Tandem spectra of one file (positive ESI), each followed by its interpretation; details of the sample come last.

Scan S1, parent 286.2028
Small (<10%): 85.0029, 86.0315, 97.1011 [C7H13+], 125.0978 [C8H13O+], 145.1019, 149.0948, 193.1236, 211.1355 [C12H19O3+ loss of C3H9NO], 284.1975. Medium (10-30%): 144.1020 [C7H14NO2+], 151.0404 [C8H7O3+], 227.1299 [C12H19O4+ loss of C3H9N]. Large (>30%): 85.0286 [C4H5O2+], 286.2029.
Which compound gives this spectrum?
Level 3: CAR 8:1 | C15H27NO4 | [M+H]+. The chain is known only by its carbons and double bonds. Retention time: 216 s.

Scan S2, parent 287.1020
Small (<10%): 91.0544 [C7H7+ benzyl/tropylium], 124.0089, 124.0389, 125.0226 [C4H6NaO3+], 130.0543 [C8H6N2+•], 159.0435 [C8H8NaO2+], 241.0970 [C12H14N2NaO2+ loss of CH2O2]. Medium (10-30%): 123.0542 [C4H8N2NaO+], 152.0317 [C5H7NNaO3+], 169.0592 [C5H10N2NaO3+], 242.0785, 270.0745 [C13H13NNaO4+ loss of NH3]. Large (>30%): 151.0494 [C5H8N2NaO2+], 287.1012 [C13H16N2NaO4+ precursor].
What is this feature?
[M+Na]+ of C13H16N2O4: Phenylacetylglutamine, NC(=O)CCC(NC(=O)Cc1ccccc1)C(=O)O. Class: Carboxylic acids and derivatives. Estimated probability 0.94. Retention time: 114 s.
Structure candidates for C13H16N2O4 [M+Na]+, most likely first: Phenylacetylglutamine, NC(=O)CCC(NC(=O)Cc1ccccc1)C(=O)O, p=94% | none of these, p=6%

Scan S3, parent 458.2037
Small (<10%): 127.0753, 141.0197 [C6H5O4+], 175.0771 [C11H11O2+], 203.1079 [C13H15O2+], 229.1254, 248.1378, 265.0959, 265.1448 [C15H21O4+], 287.1277. Medium (10-30%): 152.0804, 247.1336 [C15H19O3+]. Large (>30%): 151.0765 [C9H11O2+].
Best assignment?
C21H32NO10+; most likely C21H28O10 as [M+NH4]+. No structure assigned. Class: Organooxygen compounds. Estimated probability 0.99. Retention time: 227 s.
Structure candidates for C21H28O10 [M+NH4]+, most likely first: gamma-CEHC glucuronide, Cc1c(OC2OC(C(=O)O)C(O)C(O)C2O)cc2c(c1C)OC(C)(CCC(=O)O)CC2, p=45% | none of these, p=55%

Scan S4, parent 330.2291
Small (<10%): 67.0540 [C5H7+], 85.0288 [C4H5O2+], 110.1053, 128.1155, 144.1035 [C7H14NO2+], 145.0511, 271.1553 [C14H23O5+ loss of C3H9N]. Medium (10-30%): 127.1126 [C8H15O+]. Large (>30%): 109.1019 [C8H13+], 330.2292 [C17H32NO5+ precursor].
Which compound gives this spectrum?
Ion formula C17H32NO5+; adduct and structure open. Estimated probability 1.00. Retention time: 229 s.

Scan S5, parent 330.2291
Small (<10%): 67.0544 [C5H7+], 81.0700, 83.0856, 85.0292 [C4H5O2+], 110.1053, 128.1161, 144.1028 [C7H14NO2+], 271.1557. Medium (10-30%): 127.1124 [C8H15O+]. Large (>30%): 109.1018 [C8H13+], 330.2289 [C17H32NO5+ precursor].
Annotation?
Ion formula C17H32NO5+; adduct and structure open. Estimated probability 1.00. Retention time: 234 s.

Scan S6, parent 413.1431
Small (<10%): 120.0665 [C4H10NO3+ (piece *NC(C(=O)O)C(C)O)], 137.0652, 163.0445, 282.1031. Medium (10-30%): 281.1006 [C10H13N6O4+ (piece *n1cnc2c(NC(=O)NC(C(=O)O)C(C)O)ncnc21)]. Large (>30%): 136.0629 [C5H6N5+ protonated adenine], 162.0423 [C6H4N5O+].
What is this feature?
Putatively N6-Threonylcarbamoyladenosine (C15H20N6O8, [M+H]+): CC(O)C(NC(=O)Nc1ncnc2c1ncn2C1OC(CO)C(O)C1O)C(=O)O. Compound class: Nucleosides, nucleotides, and analogues > Purine nucleosides. Retention time: 141 s.

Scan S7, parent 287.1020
Small (<10%): 91.0551 [C7H7+ benzyl/tropylium], 97.9919, 130.0490 [C3H9NNaO3+], 142.0197, 185.0268, 218.0490, 241.0975 [C12H14N2NaO2+ loss of CH2O2]. Medium (10-30%): 123.0552 [C6H7N2O+], 152.0320 [C5H7NNaO3+], 169.0598 [C5H10N2NaO3+], 242.0798 [C12H13NNaO3+ loss of CH3NO], 270.0753 [C13H13NNaO4+ loss of NH3]. Large (>30%): 151.0493 [C5H8N2NaO2+], 287.1017 [C13H16N2NaO4+ precursor].
What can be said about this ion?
[M+Na]+ of C13H16N2O4: Phenylacetylglutamine, NC(=O)CCC(NC(=O)Cc1ccccc1)C(=O)O. Class: Carboxylic acids and derivatives. Estimated probability 0.95. Retention time: 116 s.
Structure candidates for C13H16N2O4 [M+Na]+, most likely first: Phenylacetylglutamine, NC(=O)CCC(NC(=O)Cc1ccccc1)C(=O)O, p=95% | none of these, p=5%

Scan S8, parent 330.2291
Medium (10-30%): 107.0864 [C8H11+], 109.1010 [C8H13+], 130.0660 [C9H8N+], 144.1019 [C7H14NO2+], 151.1131 [C10H15O+], 165.0207, 253.1459 [C14H21O4+ loss of C3H11NO], 328.2135. Large (>30%): 85.0291 [C4H5O2+], 123.1175 [C9H15+], 139.1127 [C9H15O+], 149.0610 [C9H9O2+], 167.1072 [C10H15O2+], 330.2277 [C17H32NO5+ precursor].
What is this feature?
acylcarnitine; CAR 10:1;O; C17H31NO5; [M+H]+. Retention time: 201 s.

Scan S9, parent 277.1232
Small (<10%): 85.0661 [C5H9O+], 85.0837, 102.0947, 113.0603 [C6H9O2+], 136.0657, 206.1530. Medium (10-30%): 85.0293 [C4H5O2+], 112.0762 [C6H10NO+], 144.1019 [C7H14NO2+], 154.0696 [C8H12NS+], 172.0823. Large (>30%): 84.0811 [C5H10N+], 126.0931 [C7H12NO+], 130.0876 [C6H12NO2+].
What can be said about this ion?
C11H21N2O4S+; most likely C11H20N2O4S as [M+H]+. No structure assigned. Class: Carboxylic acids and derivatives. Estimated probability 0.95. Retention time: 142 s.
Structure candidates for C11H20N2O4S [M+H]+, most likely first: CC(=O)NC(CCCCNC(=O)CCS)C(=O)O (in silico), p=14% | none of these, p=86%

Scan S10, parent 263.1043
Small (<10%): 84.0460 [C4H6NO+], 103.0548 [C8H7+], 105.0342 [C7H5O+], 131.0703, 159.0671, 176.0919, 221.0943 [C11H13N2O3+ loss of C2H2O]. Medium (10-30%): 85.0287 [C4H5O2+]. Large (>30%): 120.0822 [C8H10N+], 130.0653 [C9H8N+], 132.0451 [C8H6NO+], 157.0771 [C10H9N2+], 158.0613 [C10H8NO+], 175.0882 [C10H11N2O+ loss of C3H4O3].
Annotation?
C13H15N2O4+; most likely C13H14N2O4 as [M+H]+. No structure assigned. Estimated probability 0.97. Retention time: 142 s.
Structure candidates for C13H14N2O4 [M+H]+, most likely first: 2-acetamido-3-(2-oxo-1,3-dihydroindol-3-yl)propanoic acid, CC(=O)NC(CC1C(=O)Nc2ccccc21)C(=O)O, p=30% | CC(=O)N1C(C(=O)O)CC2(O)c3ccccc3NC12, p=15% | none of these, p=55%

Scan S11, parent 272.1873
Small (<10%): 83.0856 [C6H11+], 84.0800, 86.0307, 131.0866 [C10H11+], 144.1042, 151.0497, 158.1005, 184.0842, 192.0459, 213.0800. Medium (10-30%): 213.1125 [C11H17O4+ loss of C3H9N], 272.1882 [C14H26NO4+ precursor]. Large (>30%): 85.0292 [C4H5O2+].
Identity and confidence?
acylcarnitine; CAR 7:1; C14H25NO4; [M+H]+. Retention time: 185 s.

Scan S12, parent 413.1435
Small (<10%): 120.0661 [C4H10NO3+ (piece *NC(C(=O)O)C(C)O)], 137.0649, 163.0451, 282.1054. Medium (10-30%): 281.1011 [C10H13N6O4+ (piece *n1cnc2c(NC(=O)NC(C(=O)O)C(C)O)ncnc21)]. Large (>30%): 136.0626 [C5H6N5+ protonated adenine], 162.0422 [C6H4N5O+].
Best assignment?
N6-Threonylcarbamoyladenosine, C15H20N6O8, [M+H]+, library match (level 2). SMILES CC(O)C(NC(=O)Nc1ncnc2c1ncn2C1OC(CO)C(O)C1O)C(=O)O. Compound class: Nucleosides, nucleotides, and analogues > Purine nucleosides. Retention time: 135 s.

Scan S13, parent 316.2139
Small (<10%): 95.0844, 109.1006, 113.0427, 144.1041, 153.0397, 193.0935, 257.1336. Medium (10-30%): 105.0335 [C7H5O+], 157.0522. Large (>30%): 85.0289 [C4H5O2+], 127.1122 [C8H15O+], 149.0613 [C9H9O2+], 155.1082 [C9H15O2+], 316.2130 [C16H30NO5+ precursor].
Which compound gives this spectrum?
Ion formula C16H30NO5+; adduct and structure open. Class: Fatty Acyls. Estimated probability 0.99. Retention time: 190 s.

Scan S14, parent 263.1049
Small (<10%): 70.0665 [C4H8N+], 85.0299 [C4H5O2+], 121.0857, 176.0744, 221.0978. Medium (10-30%): 103.0560, 116.0717 [C5H10NO2+], 132.0452 [C8H6NO+], 144.9931. Large (>30%): 120.0821 [C8H10N+], 130.0659 [C9H8N+], 157.0772 [C10H9N2+], 158.0622, 175.0877 [C10H11N2O+ loss of C3H4O3].
What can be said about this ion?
C13H15N2O4+; most likely C13H14N2O4 as [M+H]+. No structure assigned. Estimated probability 0.96. Retention time: 143 s.
Structure candidates for C13H14N2O4 [M+H]+, most likely first: 2-acetamido-3-(2-oxo-1,3-dihydroindol-3-yl)propanoic acid, CC(=O)NC(CC1C(=O)Nc2ccccc21)C(=O)O, p=30% | CC(=O)N1C(C(=O)O)CC2(O)c3ccccc3NC12, p=15% | none of these, p=55%

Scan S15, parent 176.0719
Small (<10%): 104.0552, 133.0759, 134.0833. Medium (10-30%): 103.0556 [C8H7+ loss of C2H3NO2], 131.0680. Large (>30%): 130.0659 [C9H8N+ loss of CH2O2].
Best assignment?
C10H10NO2+; most likely C10H9NO2 as [M+H]+. No structure assigned. Class: Indoles and derivatives. Estimated probability 1.00. Retention time: 176 s.
Structure candidates for C10H9NO2 [M+H]+, most likely first: Indole-3-acetic acid, O=C(O)Cc1c[nH]c2ccccc12, p=38% | none of these, p=62%

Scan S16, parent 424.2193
Small (<10%): 93.0703 [C7H9+], 99.0802 [C6H11O+], 111.0451 [C6H7O2+], 150.1367, 181.1077, 253.1390. Medium (10-30%): 107.0858 [C8H11+], 135.1179 [C10H15+], 141.0204, 167.1438 [C11H19O+], 177.1294 [C12H17O+]. Large (>30%): 149.1335 [C11H17+], 180.1029 [C10H14NO2+], 195.1383 [C12H19O2+].
Which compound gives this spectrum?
Ion formula C18H34NO10+; adduct and structure open. Estimated probability 1.00. Retention time: 220 s.

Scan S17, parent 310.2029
Small (<10%): 79.0544 [C6H7+], 86.0325, 93.0702 [C7H9+], 105.0704 [C8H9+], 107.0859, 121.1017 [C9H13+], 131.0864 [C10H11+], 149.0972, 251.1293 [C14H19O4+ loss of C3H9N], 310.2029 [C17H28NO4+ precursor]. Medium (10-30%): 81.0701 [C6H9+], 144.1028 [C7H14NO2+], 157.0507 [C7H9O4+]. Large (>30%): 85.0288 [C4H5O2+].
Identity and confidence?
Fragments are those of a acylcarnitine. Mass fits CAR 10:3, C17H27NO4, as [M+H]+. Retention time: 239 s.

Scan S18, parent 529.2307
Small (<10%): 84.0446 [C4H6NO+], 91.0548 [C7H7+], 101.0715, 131.0541, 219.1144, 247.1098 [C13H15N2O3+], 248.0937 [C13H14NO4+], 266.1233, 287.1028. Medium (10-30%): 129.0667 [C5H9N2O2+], 136.0769 [C8H10NO+], 147.0776 [C5H11N2O3+]. Large (>30%): 130.0509 [C5H8NO3+], 265.1200 [C13H17N2O4+].
Best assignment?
Ion formula C26H33N4O8+; adduct and structure open. Class: Carboxylic acids and derivatives. Estimated probability 1.00. Retention time: 118 s.
Structure candidates for C13H16N2O4 [2M+H]+, most likely first: Phenylacetylglutamine, NC(=O)CCC(NC(=O)Cc1ccccc1)C(=O)O, p=30% | none of these, p=70%

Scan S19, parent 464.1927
Small (<10%): 112.0769, 152.1080 [C9H14NO+], 171.0443 [C11H7O2+], 175.0755, 231.0994, 287.1247, 464.1937 [C23H30NO9+ precursor]. Medium (10-30%): 137.0608 [C8H9O2+], 204.0745, 289.1642. Large (>30%): 203.0718 [C12H11O3+], 288.1606 [C17H22NO3+].
What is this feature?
C23H30NO9+; most likely C23H29NO9 as [M+H]+. No structure assigned. Class: Organooxygen compounds. Estimated probability 0.93. Retention time: 236 s.
Structure candidates for C23H29NO9 [M+H]+, most likely first: COc1cc(C=CC=CC(=O)N2CCCCC2)ccc1OC1OC(C(=O)O)C(O)C(O)C1O (in silico), p=20% | none of these, p=80%

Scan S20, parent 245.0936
Small (<10%): 116.0580, 143.0701. Medium (10-30%): 115.0550 [C9H7+], 142.0659 [C10H8N+], 171.0647. Large (>30%): 170.0613 [C11H8NO+ loss of C2H5NO2].
Best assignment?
C13H13N2O3+; most likely C13H12N2O3 as [M+H]+. No structure assigned. Class: Carboxylic acids and derivatives. Estimated probability 1.00. Retention time: 205 s.
Structure candidates for C13H12N2O3 [M+H]+, most likely first: Indolyl-3-acryloylglycine, O=C(O)CNC(=O)C=Cc1c[nH]c2ccccc12, p=30% | 2-[3-(1H-indol-2-yl)prop-2-enoylamino]acetic acid, O=C(O)CNC(=O)C=Cc1cc2ccccc2[nH]1, p=18% | none of these, p=52%

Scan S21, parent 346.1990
Small (<10%): 155.0700, 163.0099, 199.0275, 226.9730, 244.9784. Medium (10-30%): 72.0807 [C4H10N+], 102.0567, 141.1021 [C7H13N2O+], 142.0882 [C7H12NO2+], 181.0160, 202.1301, 262.9919. Large (>30%): 156.1032 [C8H14NO2+], 201.1240 [C9H17N2O3+].
Identity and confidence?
C15H28N3O6+; most likely C15H27N3O6 as [M+H]+. No structure assigned. Class: Polypeptides. Estimated probability 0.97. Retention time: 138 s.
Structure candidates for C15H27N3O6 [M+H]+, most likely first: COC(=O)CC(N)C(=O)NC(C(=O)NC(C(=O)O)C(C)C)C(C)C (in silico), p=7% | Asp-Leu-Val, CC(C)CC(NC(=O)C(N)CC(=O)O)C(=O)NC(C(=O)O)C(C)C, p=3% | none of these, p=90%

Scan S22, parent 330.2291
Small (<10%): 67.0544 [C5H7+], 81.0696, 85.0284 [C4H5O2+], 110.1056, 128.1167, 141.1280, 144.1025 [C7H14NO2+], 145.0510, 223.9731, 225.9704, 271.1541. Medium (10-30%): 127.1125 [C8H15O+], 330.2289 [C17H32NO5+ precursor]. Large (>30%): 109.1019 [C8H13+].
What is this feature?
Ion formula C17H32NO5+; adduct and structure open. Estimated probability 1.00. Retention time: 230 s.

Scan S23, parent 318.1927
Medium (10-30%): 83.0863 [C6H11+], 93.0705 [C7H9+], 111.0809 [C7H11O+], 121.0666 [C8H9O+], 129.0903, 210.0479, 241.1102. Large (>30%): 85.0289 [C4H5O2+], 125.0238 [C6H5O3+], 139.0768 [C8H11O2+], 144.1022 [C7H14NO2+], 157.0868 [C8H13O3+], 209.0447, 318.1934 [C15H28NO6+ precursor].
Identity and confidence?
acylcarnitine; CAR 8:1;O2; C15H27NO6; [M+H]+. Retention time: 158 s.

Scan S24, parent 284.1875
Small (<10%): 84.0809 [C5H10N+], 86.0306, 93.0716, 123.0814 [C8H11O+], 154.0625, 169.0879 [C9H13O3+], 175.0772, 181.0556, 225.1151, 284.1895 [C15H26NO4+ precursor]. Medium (10-30%): 95.0864 [C7H11+], 144.1023 [C7H14NO2+], 197.0813 [C10H13O4+ loss of C5H13N]. Large (>30%): 85.0289 [C4H5O2+].
Which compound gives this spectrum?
CAR 8:2, C15H25NO4, [M+H]+; acylcarnitine by its class-specific fragments. Retention time: 197 s.

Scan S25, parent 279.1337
Medium (10-30%): 91.0543 [C7H7+], 93.0704 [C7H9+], 95.0858 [C7H11+], 109.1012 [C8H13+], 147.0818 [C10H11O+], 151.0489 [C5H8N2NaO2+], 152.0329 [C5H7NNaO3+], 169.0589 [C5H10N2NaO3+], 183.1022 [C10H15O3+ loss of C2H5N2NaO]. Large (>30%): 119.0864 [C9H11+], 120.0830, 137.0968 [C9H13O+], 165.0924 [C10H13O2+], 279.1311 [C12H20N2NaO4+ precursor].
Best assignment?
Ion formula C12H20N2NaO4+; adduct and structure open. Class: Carboxylic acids and derivatives. Another ion of the same compound would help confirm this. Estimated probability 0.98. Retention time: 183 s.

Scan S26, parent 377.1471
Small (<10%): 198.0679 [C11H8N3O+], 200.0831 [C11H10N3O+], 205.0962, 216.0787, 233.0930, 359.1340. Medium (10-30%): 172.0884 [C10H10N3+], 244.0912, 377.1465 [C17H21N4O6+ precursor]. Large (>30%): 243.0892.
Best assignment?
[M+H]+ of C17H20N4O6. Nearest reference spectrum Riboflavin, Cc1cc2nc3c(=O)[nH]c(=O)nc-3n(CC(O)C(O)C(O)CO)c2cc1C; the fit is partial, so an isomer is as likely. Belongs to Organoheterocyclic compounds / Pteridines and derivatives. Retention time: 170 s.

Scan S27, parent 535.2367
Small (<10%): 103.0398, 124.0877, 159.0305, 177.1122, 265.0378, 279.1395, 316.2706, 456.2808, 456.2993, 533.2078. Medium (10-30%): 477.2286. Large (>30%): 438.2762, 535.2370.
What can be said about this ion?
Unassigned. Retention time: 189 s.

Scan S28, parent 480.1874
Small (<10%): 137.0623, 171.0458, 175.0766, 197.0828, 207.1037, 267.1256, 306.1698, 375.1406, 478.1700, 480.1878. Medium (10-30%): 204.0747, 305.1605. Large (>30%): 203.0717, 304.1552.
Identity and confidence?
No confident match or formula. Retention time: 194 s.

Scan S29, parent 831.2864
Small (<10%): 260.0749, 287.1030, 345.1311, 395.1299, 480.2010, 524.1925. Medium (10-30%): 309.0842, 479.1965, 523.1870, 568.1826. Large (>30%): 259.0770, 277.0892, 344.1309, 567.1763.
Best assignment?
Unassigned. Retention time: 124 s.

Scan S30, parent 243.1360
Small (<10%): 69.0705 [C5H9+], 83.0588, 91.0553 [C7H7+], 101.0713, 114.0921 [C6H12NO+], 129.0672 [C5H9N2O2+], 131.0524, 136.0790, 144.1052, 147.0782 [C5H11N2O3+ loss of C6H8O], 187.0981 [C9H15O4+ loss of C2H4N2]. Large (>30%): 84.0449 [C4H6NO+], 85.0290 [C4H5O2+], 130.0510 [C5H8NO3+].
Annotation?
Ion formula C11H19N2O4+; adduct and structure open. Estimated probability 0.99. Retention time: 120 s.
Structure candidates for C11H18N2O4 [M+H]+, most likely first: 5-amino-2-(hex-2-enoylamino)-5-oxopentanoic acid, CCCC=CC(=O)NC(CCC(N)=O)C(=O)O (in silico), p=11% | none of these, p=89%

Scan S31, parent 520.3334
Small (<10%): 87.0434, 129.0698, 175.0995, 177.0571, 197.0818, 504.3123. Medium (10-30%): 103.0402, 134.0911, 177.1131 [C8H17O4+], 203.0720, 348.2543, 503.3053. Large (>30%): 89.0600 [C4H9O2+], 133.0873 [C6H13O3+].
Which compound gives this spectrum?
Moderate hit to undecaethylene glycol, OCCOCCOCCOCCOCCOCCOCCOCCOCCOCCOCCO; C22H46O12 as [M+NH4]+. The formula is firmer than the structure. Belongs to Organic oxygen compounds > Organooxygen compounds. Retention time: 195 s.

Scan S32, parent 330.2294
Small (<10%): 81.0699 [C6H9+], 86.0323, 107.0878, 123.1190, 133.1025 [C10H13+], 135.1183 [C10H15+], 149.0609 [C9H9O2+], 153.1284 [C10H17O+]. Medium (10-30%): 141.1287 [C9H17O+], 144.1032 [C7H14NO2+], 157.0502 [C7H9O4+], 253.1450 [C14H21O4+ loss of C3H11NO], 330.2292 [C17H32NO5+ precursor]. Large (>30%): 85.0288 [C4H5O2+].
What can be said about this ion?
[M+H]+ of CAR 10:1;O, C17H31NO5 (rule-based lipid annotation). Only the carbons, unsaturation and extra oxygens of the chain are known. Retention time: 224 s.

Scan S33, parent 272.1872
Small (<10%): 83.0853 [C6H11+], 86.0327, 129.0941, 144.1036 [C7H14NO2+], 161.0995. Medium (10-30%): 213.1144 [C11H17O4+ loss of C3H9N], 272.1865 [C14H26NO4+ precursor]. Large (>30%): 85.0287 [C4H5O2+].
Annotation?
CAR 7:1, C14H25NO4, [M+H]+; acylcarnitine by its class-specific fragments. Retention time: 184 s.

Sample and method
Species: Homo sapiens
MS platform: maXis
Study design: Pregnant participants took a probiotic supplement intended to promote a vaginal microbiome associated with lower risk of spontaneous preterm birth. Vaginal swabs, rectal swabs and urine were collected before and after supplementation and profiled by untargeted LC-MS/MS.
Method: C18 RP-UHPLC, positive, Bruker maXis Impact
Material: urine
Clinical group: pregnant
Treatment: before probiotic supplement
Study: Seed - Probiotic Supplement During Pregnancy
